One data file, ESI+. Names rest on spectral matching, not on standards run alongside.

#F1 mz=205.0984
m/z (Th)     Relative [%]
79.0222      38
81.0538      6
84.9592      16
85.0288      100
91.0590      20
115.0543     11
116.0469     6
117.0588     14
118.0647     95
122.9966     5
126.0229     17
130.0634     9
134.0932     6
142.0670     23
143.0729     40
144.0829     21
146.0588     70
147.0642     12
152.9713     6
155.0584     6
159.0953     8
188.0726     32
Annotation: Assigned ions: 146.0588 C9H8NO+, 118.0647 C8H8N+, 85.0288 C4H5O2+. C11H13N2O2+; most likely C11H12N2O2 as [M+H]+. No structure assigned. Eluted at 0.9 min.
Possible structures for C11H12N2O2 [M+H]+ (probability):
  Tryptophan, NC(Cc1c[nH]c2ccccc12)C(=O)O: 0.34
  none of these: 0.66

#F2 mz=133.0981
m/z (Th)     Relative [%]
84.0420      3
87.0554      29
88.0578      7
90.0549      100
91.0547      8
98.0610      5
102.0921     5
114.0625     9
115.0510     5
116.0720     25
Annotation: Assigned ions: 90.0549 C3H8NO2+, 87.0554 C3H7N2O+. C5H13N2O2+; most likely C5H12N2O2 as [M+H]+. No structure assigned. Likely class: Carboxylic acids and derivatives. Eluted at 0.3 min.
Possible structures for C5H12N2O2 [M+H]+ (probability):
  2-(1-aminoethylamino)propanoic acid, CC(N)NC(C)C(=O)O: 0.48
  2-aminoethyl (2S)-2-aminopropanoate, CC(N)C(=O)OCCN: 0.04
  2-aminoethyl 2-(methylamino)acetate, CNCC(=O)OCCN: 0.03
  none of these: 0.45

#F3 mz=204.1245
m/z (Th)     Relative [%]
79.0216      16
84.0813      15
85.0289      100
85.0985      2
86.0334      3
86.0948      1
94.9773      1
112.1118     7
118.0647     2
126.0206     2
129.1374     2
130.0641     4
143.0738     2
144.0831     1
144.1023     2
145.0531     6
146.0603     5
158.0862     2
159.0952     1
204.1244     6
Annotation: Main product ions: 112.1118 C7H14N+, 85.0289 C4H5O2+, 84.0813 C5H10N+. Ion formula C9H18NO4+; adduct and structure open. Eluted at 0.4 min.

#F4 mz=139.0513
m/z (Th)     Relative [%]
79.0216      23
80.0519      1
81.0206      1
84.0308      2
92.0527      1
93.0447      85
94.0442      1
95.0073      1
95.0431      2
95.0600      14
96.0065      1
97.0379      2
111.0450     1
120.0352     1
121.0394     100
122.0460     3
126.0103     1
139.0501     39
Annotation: C6H6N2O2, seen as [M+H]+. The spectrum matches Urocanic acid, C(=O)(O)C=Cc1c[nH]cn1 (MSI level 2). Compound class: Azoles. Eluted at 0.6 min.

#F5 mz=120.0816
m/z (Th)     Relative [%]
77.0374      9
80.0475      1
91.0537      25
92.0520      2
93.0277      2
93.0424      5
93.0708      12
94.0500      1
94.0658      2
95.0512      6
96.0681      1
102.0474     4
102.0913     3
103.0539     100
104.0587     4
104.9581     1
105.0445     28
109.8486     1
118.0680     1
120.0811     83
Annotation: Assigned ions: 103.0539 C8H7+, 93.0708 C7H9+, 91.0537 C7H7+, 77.0374 C6H5+. Ion formula C8H10N+; adduct and structure open. Eluted at 0.6 min.

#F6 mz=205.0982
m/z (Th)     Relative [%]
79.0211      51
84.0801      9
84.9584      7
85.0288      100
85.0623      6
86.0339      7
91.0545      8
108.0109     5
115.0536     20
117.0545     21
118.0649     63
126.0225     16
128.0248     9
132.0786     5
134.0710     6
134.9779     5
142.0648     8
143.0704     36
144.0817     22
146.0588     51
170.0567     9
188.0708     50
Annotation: C11H13N2O2+; most likely C11H12N2O2 as [M+H]+. No structure assigned. Likely class: Indoles and derivatives. Eluted at 0.9 min.
Possible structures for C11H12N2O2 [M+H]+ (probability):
  Tryptophan, NC(Cc1c[nH]c2ccccc12)C(=O)O: 0.34
  none of these: 0.66

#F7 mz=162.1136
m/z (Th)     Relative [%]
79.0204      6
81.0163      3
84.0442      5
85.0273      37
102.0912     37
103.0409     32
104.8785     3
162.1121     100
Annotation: Fragments: 103.0409 C4H7O3+, 102.0912 C5H12NO+, 85.0273 C4H5O2+, 84.0442 C4H6NO+. Ion formula C7H16NO3+; adduct and structure open. Eluted at 0.3 min.

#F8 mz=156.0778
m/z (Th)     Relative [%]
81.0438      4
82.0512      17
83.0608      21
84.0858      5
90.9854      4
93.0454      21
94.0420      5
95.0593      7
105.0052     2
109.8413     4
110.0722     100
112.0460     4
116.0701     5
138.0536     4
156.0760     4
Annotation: The precursor loses CH2O2 (formic acid (or H2O + CO)) to 110.0722. Diagnostic: 110.0722 histidine immonium. Putatively histidine (C6H9N3O2, [M+H]+): c1nc[nH]c1CC(N)C(=O)O. Class: Carboxylic acids and derivatives. Eluted at 0.3 min.

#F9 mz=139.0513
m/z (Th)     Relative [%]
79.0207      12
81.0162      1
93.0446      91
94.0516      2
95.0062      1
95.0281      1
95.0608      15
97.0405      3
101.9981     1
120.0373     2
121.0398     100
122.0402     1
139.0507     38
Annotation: Peaks explained: 121.0398 C6H5N2O+, 97.0405 C4H5N2O+, 95.0608 C5H7N2+, 93.0446 C5H5N2+. C6H6N2O2, seen as [M+H]+. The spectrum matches Urocanic acid, O=C(O)C=Cc1c[nH]cn1 (MSI level 2). (Organoheterocyclic compounds / Azoles). Eluted at 0.6 min.

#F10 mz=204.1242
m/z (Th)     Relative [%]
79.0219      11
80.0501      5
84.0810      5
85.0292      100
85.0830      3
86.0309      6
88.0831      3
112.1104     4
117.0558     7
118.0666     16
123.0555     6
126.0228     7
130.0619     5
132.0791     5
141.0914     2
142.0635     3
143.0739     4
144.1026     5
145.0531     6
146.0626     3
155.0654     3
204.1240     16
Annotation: Assigned ions: 118.0666 C8H8N+, 117.0558 C5H9O3+, 85.0292 C4H5O2+, 80.0501 C5H6N+. Ion formula C9H18NO4+; adduct and structure open. Eluted at 0.5 min.

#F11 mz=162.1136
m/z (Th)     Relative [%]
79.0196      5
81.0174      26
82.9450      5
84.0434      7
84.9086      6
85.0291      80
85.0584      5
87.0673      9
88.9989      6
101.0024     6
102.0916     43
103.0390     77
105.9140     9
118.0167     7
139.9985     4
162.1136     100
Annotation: Fragment formulas: 103.0390 C4H7O3+, 102.0916 C5H12NO+, 85.0291 C4H5O2+. Ion formula C7H16NO3+; adduct and structure open. Likely class: Organonitrogen compounds. Eluted at 0.4 min.

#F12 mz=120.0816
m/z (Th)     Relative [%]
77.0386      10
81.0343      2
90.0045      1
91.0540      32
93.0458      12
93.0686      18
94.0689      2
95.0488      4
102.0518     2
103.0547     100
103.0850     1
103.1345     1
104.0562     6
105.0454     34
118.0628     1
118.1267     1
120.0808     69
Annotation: Ion formula C8H10N+; adduct and structure open. Eluted at 0.6 min.

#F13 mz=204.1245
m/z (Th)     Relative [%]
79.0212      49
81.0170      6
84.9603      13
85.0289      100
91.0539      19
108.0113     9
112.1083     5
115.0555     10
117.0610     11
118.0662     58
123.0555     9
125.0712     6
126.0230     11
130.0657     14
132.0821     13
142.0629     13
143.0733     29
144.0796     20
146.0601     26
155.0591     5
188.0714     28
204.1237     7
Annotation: Fragment formulas: 118.0662 C8H8N+, 85.0289 C4H5O2+. Ion formula C9H18NO4+; adduct and structure open. Eluted at 0.8 min.

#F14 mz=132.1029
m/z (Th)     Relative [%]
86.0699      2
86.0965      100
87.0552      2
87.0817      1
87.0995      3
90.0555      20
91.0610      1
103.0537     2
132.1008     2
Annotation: Fragments: 90.0555 C3H8NO2+, 86.0965 C5H12N+. C6H14NO2+; most likely C6H13NO2 as [M+H]+. No structure assigned. Likely class: Carboxylic acids and derivatives. Eluted at 0.6 min.
Possible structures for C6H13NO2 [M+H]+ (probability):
  Leucine, CC(C)CC(N)C(=O)O: 0.43
  Isoleucine, CCC(C)C(N)C(=O)O: 0.06
  none of these: 0.51

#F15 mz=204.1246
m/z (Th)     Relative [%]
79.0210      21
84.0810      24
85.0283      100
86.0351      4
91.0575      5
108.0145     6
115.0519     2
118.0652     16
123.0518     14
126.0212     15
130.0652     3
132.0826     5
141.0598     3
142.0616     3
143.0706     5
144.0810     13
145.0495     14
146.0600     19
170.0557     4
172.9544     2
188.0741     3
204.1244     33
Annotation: Assigned ions: 85.0283 C4H5O2+, 84.0810 C5H10N+. Ion formula C9H18NO4+; adduct and structure open. Eluted at 0.5 min.

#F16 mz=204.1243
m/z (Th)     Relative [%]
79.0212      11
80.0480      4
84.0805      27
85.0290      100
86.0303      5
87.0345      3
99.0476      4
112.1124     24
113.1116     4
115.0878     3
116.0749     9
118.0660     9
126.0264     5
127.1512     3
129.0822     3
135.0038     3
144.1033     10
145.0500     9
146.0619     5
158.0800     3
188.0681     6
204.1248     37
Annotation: Assigned ions: 145.0500 C6H9O4+, 144.1033 C7H14NO2+, 118.0660 C8H8N+, 112.1124 C7H14N+, 85.0290 C4H5O2+, 84.0805 C5H10N+. Ion formula C9H18NO4+; adduct and structure open. Eluted at 0.4 min.

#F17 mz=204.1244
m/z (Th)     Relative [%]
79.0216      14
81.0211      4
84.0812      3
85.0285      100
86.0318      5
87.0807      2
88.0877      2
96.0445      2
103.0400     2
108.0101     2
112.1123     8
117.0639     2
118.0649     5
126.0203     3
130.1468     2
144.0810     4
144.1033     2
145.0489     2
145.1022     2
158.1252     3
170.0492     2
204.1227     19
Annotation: Main product ions: 118.0649 C8H8N+, 112.1123 C7H14N+, 85.0285 C4H5O2+. Ion formula C9H18NO4+; adduct and structure open. Eluted at 0.4 min.

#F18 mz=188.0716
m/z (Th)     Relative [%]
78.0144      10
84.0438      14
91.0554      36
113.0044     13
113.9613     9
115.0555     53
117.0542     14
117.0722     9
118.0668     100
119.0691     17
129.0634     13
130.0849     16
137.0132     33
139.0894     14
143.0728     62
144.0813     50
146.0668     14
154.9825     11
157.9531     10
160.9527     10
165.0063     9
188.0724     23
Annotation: Fragments: 144.0813 C10H10N+, 118.0668 C8H8N+, 115.0555 C9H7+, 91.0554 C7H7+, 84.0438 C4H6NO+. Ion formula C11H10NO2+; adduct and structure open. Eluted at 0.8 min.

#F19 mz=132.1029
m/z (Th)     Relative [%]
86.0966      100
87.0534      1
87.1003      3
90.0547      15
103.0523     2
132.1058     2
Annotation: Assigned ions: 90.0547 C3H8NO2+, 86.0966 C5H12N+. C6H14NO2+; most likely C6H13NO2 as [M+H]+. No structure assigned. Likely class: Carboxylic acids and derivatives. Eluted at 0.6 min.
Possible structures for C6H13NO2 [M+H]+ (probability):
  Leucine, CC(C)CC(N)C(=O)O: 0.43
  Isoleucine, CCC(C)C(N)C(=O)O: 0.06
  none of these: 0.51

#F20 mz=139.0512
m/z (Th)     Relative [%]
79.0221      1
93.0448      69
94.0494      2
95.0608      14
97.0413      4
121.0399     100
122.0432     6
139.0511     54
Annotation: Losses: H2O (water) to 121.0399, CO2 (carbon dioxide) to 95.0608, CH2O2 (formic acid (or H2O + CO)) to 93.0448. Neutral formula C6H6N2O2 ([M+H]+); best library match Urocanic acid, SMILES c1[nH]cnc1C=CC(=O)O. (Organoheterocyclic compounds / Azoles). Eluted at 0.3 min.

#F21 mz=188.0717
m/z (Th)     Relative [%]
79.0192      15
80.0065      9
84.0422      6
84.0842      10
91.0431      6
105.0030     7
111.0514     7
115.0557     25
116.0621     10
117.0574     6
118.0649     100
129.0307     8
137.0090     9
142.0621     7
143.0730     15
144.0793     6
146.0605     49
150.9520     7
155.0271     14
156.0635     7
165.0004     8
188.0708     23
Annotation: Fragment formulas: 146.0605 C9H8NO+, 118.0649 C8H8N+, 115.0557 C9H7+, 79.0192 C5H3O+. Ion formula C11H10NO2+; adduct and structure open. Eluted at 0.7 min.

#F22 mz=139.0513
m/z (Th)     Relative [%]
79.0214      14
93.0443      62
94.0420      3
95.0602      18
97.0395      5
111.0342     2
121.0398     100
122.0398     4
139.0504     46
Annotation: Urocanic acid, C6H6N2O2, [M+H]+, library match (level 2). SMILES O=C(O)C=Cc1c[nH]cn1. Compound class: Organoheterocyclic compounds > Azoles. Eluted at 0.5 min.

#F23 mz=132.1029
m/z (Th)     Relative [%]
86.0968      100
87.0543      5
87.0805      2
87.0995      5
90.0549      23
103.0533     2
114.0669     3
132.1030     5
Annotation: Assigned ions: 90.0549 C3H8NO2+, 86.0968 C5H12N+. C6H14NO2+; most likely C6H13NO2 as [M+H]+. No structure assigned. Likely class: Carboxylic acids and derivatives. Eluted at 0.5 min.
Possible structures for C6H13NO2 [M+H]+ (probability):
  Leucine, CC(C)CC(N)C(=O)O: 0.43
  Isoleucine, CCC(C)C(N)C(=O)O: 0.06
  none of these: 0.51

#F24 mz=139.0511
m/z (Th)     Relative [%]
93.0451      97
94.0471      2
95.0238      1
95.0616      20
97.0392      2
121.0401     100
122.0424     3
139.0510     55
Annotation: Fragment formulas: 121.0401 C6H5N2O+, 93.0451 C5H5N2+. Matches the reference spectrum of Urocanic acid. Formula C6H6N2O2, ion [M+H]+, structure c1nc(C=CC(=O)O)c[nH]1. Compound class: Organoheterocyclic compounds > Azoles. Eluted at 0.3 min.

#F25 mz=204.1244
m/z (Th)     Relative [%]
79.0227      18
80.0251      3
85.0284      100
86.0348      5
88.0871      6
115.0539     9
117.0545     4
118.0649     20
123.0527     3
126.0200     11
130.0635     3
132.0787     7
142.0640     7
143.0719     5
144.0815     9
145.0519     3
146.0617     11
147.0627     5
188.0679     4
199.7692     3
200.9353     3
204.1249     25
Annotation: Fragments: 118.0649 C8H8N+, 115.0539 C9H7+, 85.0284 C4H5O2+. Ion formula C9H18NO4+; adduct and structure open. Eluted at 0.6 min.

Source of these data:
Organism or sample type: Mus musculus
Acquired on: maXis
Study design: Mice were infected with Leishmania major in the footpad, and infected and uninfected footpad tissue was collected to profile host metabolite changes in cutaneous leishmaniasis. Tissue was extracted with aqueous and organic solvents and analysed by untargeted LC-MS/MS.
Run details: material: footpad tissue
Data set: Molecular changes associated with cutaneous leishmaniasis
